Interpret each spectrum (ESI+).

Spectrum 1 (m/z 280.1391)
129.0184   1.00 "C5H5O4+"
185.0811   0.88 "C9H13O4+"
143.0341   0.47 "C6H7O4+"
217.1074   0.20 "C10H17O5+"
203.0916   0.09 "C9H15O5+"
171.0289   0.07
101.0236   0.05 "C4H5O3+"
139.0026   0.04
Annotation: Likely formula C11H18O7 ([M+NH4]+, ion C11H22NO7+). Class: Carboxylic acids and derivatives. It comes off at 5.7 min.
Possible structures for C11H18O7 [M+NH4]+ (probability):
  0.07 CCCCOC(=O)CC(O)(CC(=O)OC)C(=O)O (in silico)
  0.06 CCCCOC(=O)CC(O)(CC(=O)O)C(=O)OC (in silico)
  0.87 something else

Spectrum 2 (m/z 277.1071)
121.0286   1.00 "C7H5O2+"
217.0863   0.34 "C13H13O3+"
259.0966   0.23 "C15H15O4+"
231.1019   0.22 "C14H15O3+"
123.0442   0.18 "C7H7O2+"
189.0912   0.17 "C12H13O2+"
183.0655   0.12 "C9H11O4+"
135.0806   0.11 "C9H11O+"
121.0649   0.08 "C8H9O+"
171.0807   0.07 "C12H11O+"
236.1262   0.07
213.0912   0.06 "C14H13O2+"
277.1074   0.06 "C15H17O5+ precursor"
Annotation: Likely formula C15H16O5 ([M+H]+, ion C15H17O5+). It comes off at 5.8 min.

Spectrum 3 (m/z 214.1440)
182.1178   1.00 "C10H16NO2+"
100.0394   0.54 "C4H6NO2+"
115.0391   0.32 "C5H7O3+"
214.1439   0.15 "C11H20NO3+ precursor"
83.0857   0.11 "C6H11+"
100.1122   0.10 "C6H14N+"
140.1435   0.09 "C9H18N+"
Annotation: Ion formula C11H20NO3+; adduct and structure open. Class: Fatty Acyls. It comes off at 5.8 min.

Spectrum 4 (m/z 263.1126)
129.0184   1.00 "C5H5O4+"
185.0811   0.46 "C9H13O4+"
143.0341   0.37 "C6H7O4+"
101.0234   0.07 "C4H5O3+"
139.0028   0.06
171.0290   0.05
119.0340   0.05 "C4H7O4+"
Annotation: Likely formula C11H18O7 ([M+H]+, ion C11H19O7+). Class: Carboxylic acids and derivatives. It comes off at 5.7 min.
Possible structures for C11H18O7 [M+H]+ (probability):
  0.05 CCCCOC(=O)CC(O)(CC(=O)OC)C(=O)O (in silico)
  0.04 CCCCOC(=O)CC(O)(CC(=O)O)C(=O)OC (in silico)
  0.03 CCCOC(=O)CC(O)(CC(=O)OC)C(=O)OC
  0.88 something else

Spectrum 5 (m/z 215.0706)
121.0286   1.00 "C7H5O2+"
215.0706   0.55 "C13H11O3+ precursor"
95.0857   0.52
103.0392   0.11
183.1213   0.10
159.1019   0.08
123.0806   0.06
151.0756   0.06
141.0911   0.05
Annotation: Likely formula C13H10O3 ([M+H]+, ion C13H11O3+). Class: Benzene and substituted derivatives. It comes off at 5.7 min.
Possible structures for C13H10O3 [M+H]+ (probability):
  0.15 Phenyl salicylate, O=C(Oc1ccccc1)c1ccccc1O
  0.10 4,4'-Dihydroxybenzophenone, O=C(c1ccc(O)cc1)c1ccc(O)cc1
  0.05 2,4'-Dihydroxybenzophenone, O=C(c1ccc(O)cc1)c1ccccc1O
  0.70 something else

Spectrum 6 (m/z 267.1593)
203.1434   1.00 "C14H19O+"
117.0548   0.84
221.1536   0.82 "C14H21O2+"
249.1493   0.80 "C15H21O3+"
165.0913   0.77 "C10H13O2+"
175.1121   0.69 "C12H15O+"
175.1484   0.64 "C13H19+"
267.1607   0.59 "C15H23O4+ precursor"
249.1132   0.58
231.1382   0.55 "C15H19O2+"
119.0858   0.53 "C9H11+"
107.0857   0.53 "C8H11+"
133.1011   0.47 "C10H13+"
161.0962   0.46 "C11H13O+"
207.1015   0.45 "C12H15O3+"
221.1182   0.45
81.0701   0.40 "C6H9+"
147.0808   0.40 "C10H11O+"
Annotation: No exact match. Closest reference: Damsin, C=C1C(=O)OC2C1CCC(C)C1CCC(=O)C12C ([M+H]+ 249.1485), shifted by +18.0106 (+H2O). That gives C15H23O4+. Treat the relationship as a lead only. It comes off at 5.8 min.

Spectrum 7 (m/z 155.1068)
109.1013   1.00 "C8H13+"
81.0701   0.41 "C6H9+"
83.0857   0.18 "C6H11+"
95.0856   0.14 "C7H11+"
91.0543   0.13 "C7H7+"
111.0805   0.10 "C7H11O+"
85.0650   0.07 "C5H9O+"
93.0700   0.07 "C7H9+"
107.0857   0.07 "C8H11+"
79.0545   0.05 "C6H7+"
119.0857   0.05 "C9H11+"
137.0963   0.04 "C9H13O+"
Annotation: Ion formula C9H15O2+; adduct and structure open. It comes off at 5.8 min.

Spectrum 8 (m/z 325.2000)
205.1227   1.00 "C13H17O2+"
233.1171   0.68
107.0857   0.68 "C8H11+"
187.1121   0.61
217.1590   0.55 "C15H21O+"
159.1170   0.54 "C12H15+"
149.0963   0.48 "C10H13O+"
289.1803   0.43 "C18H25O3+"
251.1275   0.42 "C14H19O4+"
179.1069   0.42 "C11H15O2+"
135.0804   0.37 "C9H11O+"
203.1436   0.36 "C14H19O+"
145.1012   0.35 "C11H13+"
271.1697   0.33 "C18H23O2+"
133.1014   0.33 "C10H13+"
307.1548   0.33
119.0856   0.32 "C9H11+"
165.0914   0.31 "C10H13O2+"
Annotation: Ion formula C18H29O5+; adduct and structure open. It comes off at 5.4 min.

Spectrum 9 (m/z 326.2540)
117.0911   1.00 "C6H13O2+"
309.2268   0.39 "C15H33O6+"
175.1333   0.26 "C9H19O3+"
309.1335   0.14
294.1334   0.11
291.1235   0.10
308.1510   0.09
115.0755   0.09 "C6H11O2+"
187.1125   0.09
263.1273   0.09
233.1742   0.08 "C12H25O4+"
227.1433   0.07
99.0803   0.06 "C6H11O+"
245.1182   0.06
171.1495   0.05
248.1288   0.04
217.1224   0.04
193.1432   0.04 "C9H21O4+"
Annotation: Likely formula C15H32O6 ([M+NH4]+, ion C15H36NO6+). Class: Organooxygen compounds. It comes off at 5.5 min.

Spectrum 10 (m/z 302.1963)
267.1591   1.00 "C15H23O4+"
249.1487   0.55 "C15H21O3+"
203.1434   0.48 "C14H19O+"
221.1539   0.24 "C14H21O2+"
165.0913   0.20 "C10H13O2+"
211.0965   0.13
231.1381   0.13 "C15H19O2+"
193.0858   0.09
175.1484   0.09 "C13H19+"
267.1242   0.09
107.0856   0.07 "C8H11+"
109.0650   0.06 "C7H9O+"
121.1015   0.06 "C9H13+"
239.1277   0.05 "C13H19O4+"
141.0911   0.05 "C8H13O2+"
81.0701   0.05 "C6H9+"
209.1178   0.05 "C12H17O3+"
135.0809   0.05 "C9H11O+"
Annotation: Likely formula C15H24O5 ([M+NH4]+, ion C15H28NO5+). It comes off at 5.7 min.

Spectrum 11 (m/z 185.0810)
129.0184   1.00 "C5H5O4+"
84.9599   0.16
107.0857   0.13 "C8H11+"
125.0598   0.09 "C7H9O2+"
125.0962   0.07
111.0805   0.06 "C7H11O+"
93.0699   0.05 "C7H9+"
87.0078   0.05 "C3H3O3+"
97.0649   0.04 "C6H9O+"
79.0545   0.04 "C6H7+"
Annotation: Ion formula C9H13O4+; adduct and structure open. It comes off at 5.7 min.

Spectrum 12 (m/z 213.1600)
83.0858   1.00 "C6H11+"
88.0759   0.26 "C4H10NO+"
131.0817   0.21 "C5H11N2O2+"
124.1123   0.16 "C8H14N+"
172.1532   0.15
89.0711   0.04 "C3H9N2O+"
171.1494   0.04 "C9H19N2O+"
Annotation: Likely formula C11H20N2O2 ([M+H]+, ion C11H21N2O2+). It comes off at 5.5 min.

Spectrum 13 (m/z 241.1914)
241.1914   1.00 "C13H25N2O2+ precursor"
100.1122   0.15 "C6H14N+"
81.0701   0.12 "C6H9+"
121.1013   0.09 "C9H13+"
116.1071   0.09 "C6H14NO+"
143.1181   0.09 "C7H15N2O+"
163.1120   0.08 "C11H15O+"
98.0966   0.08 "C6H12N+"
149.0963   0.07 "C10H13O+"
191.1069   0.07
145.1013   0.04 "C11H13+"
135.1168   0.04 "C10H15+"
223.1327   0.04
107.0855   0.03 "C8H11+"
181.0862   0.03
223.1814   0.03 "C13H23N2O+"
163.0756   0.03
93.0700   0.03 "C7H9+"
Annotation: Ion formula C13H25N2O2+; adduct and structure open. It comes off at 5.4 min.

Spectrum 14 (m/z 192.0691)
160.0429   1.00 "C6H10NO2S+"
106.0322   0.18 "C3H8NOS+"
192.0688   0.10 "C7H14NO3S+ precursor"
119.0493   0.05
87.0442   0.04 "C4H7O2+"
Annotation: Likely formula C7H13NO3S ([M+H]+, ion C7H14NO3S+). It comes off at 5.5 min.

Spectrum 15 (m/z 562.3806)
89.0599   1.00 "C4H9O2+"
133.0861   0.64 "C6H13O3+"
87.0442   0.16 "C4H7O2+"
177.1122   0.13 "C8H17O4+"
147.1017   0.10 "C7H15O3+"
103.0756   0.08 "C5H11O2+"
131.0709   0.06 "C6H11O3+"
191.1275   0.06 "C9H19O4+"
101.0600   0.05 "C5H9O2+"
117.0548   0.04 "C5H9O3+"
Annotation: Likely formula C25H52O12 ([M+NH4]+, ion C25H56NO12+). It comes off at 5.4 min.
Possible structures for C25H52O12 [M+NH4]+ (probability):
  0.06 CC(C)OCCOCCOCCOCCOCCOCCOCCOCCOCCOCCOCCO
  0.05 CCOCCOCCOCCOCCOCCOCCOCCOCCOCCOCCOCCOC
  0.04 CC(COCCOCCOCCOCCOCCO)OCC(C)OCC(C)OCCOCCOCCO (in silico)
  0.85 something else

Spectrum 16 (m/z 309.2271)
117.0912   1.00 "C6H13O2+"
175.1332   0.18 "C9H19O3+"
309.2230   0.08
291.1233   0.07
99.0806   0.06 "C6H11O+"
115.0757   0.05 "C6H11O2+"
245.1179   0.05
117.0547   0.04 "C5H9O3+"
Annotation: Likely formula C15H32O6 ([M+H]+, ion C15H33O6+). It comes off at 5.4 min.

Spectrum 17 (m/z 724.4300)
89.0599   1.00 "C4H9O2+"
117.0548   0.91 "C5H9O3+"
133.0860   0.58 "C6H13O3+"
87.0443   0.20 "C4H7O2+"
177.1125   0.13 "C8H17O4+"
161.0814   0.11 "C7H13O4+"
Annotation: Likely formula C31H62O17 ([M+NH4]+, ion C31H66NO17+). It comes off at 5.5 min.
Possible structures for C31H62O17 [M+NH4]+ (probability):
  0.44 COC(=O)COCCOCCOCCOCCOCCOCCOCCOCCOCCOCCOCCOCCOCCOCCO
  0.09 O=C(O)CCOCCOCCOCCOCCOCCOCCOCCOCCOCCOCCOCCOCCOCCOCCO
  0.47 something else

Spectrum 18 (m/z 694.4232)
87.0443   1.00 "C4H7O2+"
89.0599   0.30 "C4H9O2+"
133.0861   0.19 "C6H13O3+"
131.0704   0.06 "C6H11O3+"
177.1125   0.05 "C8H17O4+"
Annotation: Likely formula C30H60O16 ([M+NH4]+, ion C30H64NO16+). Class: Organooxygen compounds. It comes off at 5.5 min.
Possible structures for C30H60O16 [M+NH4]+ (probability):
  0.18 CC(=O)OCCOCCOCCOCCOCCOCCOCCOCCOCCOCCOCCOCCOCCOCCO (in silico)
  0.82 something else

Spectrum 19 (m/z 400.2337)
347.1860   1.00 "C20H27O5+"
365.1971   0.94 "C20H29O6+"
319.1907   0.91 "C19H27O4+"
365.1590   0.67
301.1797   0.65 "C19H25O3+"
329.1752   0.60 "C20H25O4+"
89.0599   0.47 "C4H9O2+"
347.1487   0.39
283.1696   0.38 "C19H23O2+"
319.1542   0.36 "C18H23O5+"
383.1707   0.36
133.0862   0.35 "C6H13O3+"
205.1223   0.33 "C13H17O2+"
305.1381   0.33 "C17H21O5+"
301.1436   0.31 "C18H21O4+"
293.1768   0.31
368.2102   0.31
351.1442   0.30
Annotation: Likely formula C20H30O7 ([M+NH4]+, ion C20H34NO7+). It comes off at 5.9 min.

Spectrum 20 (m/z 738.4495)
87.0443   1.00 "C4H7O2+"
89.0599   0.30 "C4H9O2+"
133.0862   0.21 "C6H13O3+"
177.1125   0.05 "C8H17O4+"
131.0704   0.05 "C6H11O3+"
Annotation: Likely formula C32H64O17 ([M+NH4]+, ion C32H68NO17+). Class: Organooxygen compounds. It comes off at 5.6 min.
Possible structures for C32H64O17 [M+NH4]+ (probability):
  0.44 CC(=O)OCCOCCOCCOCCOCCOCCOCCOCCOCCOCCOCCOCCOCCOCCOCCO
  0.56 something else

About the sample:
Source given for the study: environmental samples
Mass spectrometer: Q Exactive
Extract: solid-phase extraction (PPL)
Material: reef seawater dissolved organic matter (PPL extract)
Setting: coral reef, Moorea
Title: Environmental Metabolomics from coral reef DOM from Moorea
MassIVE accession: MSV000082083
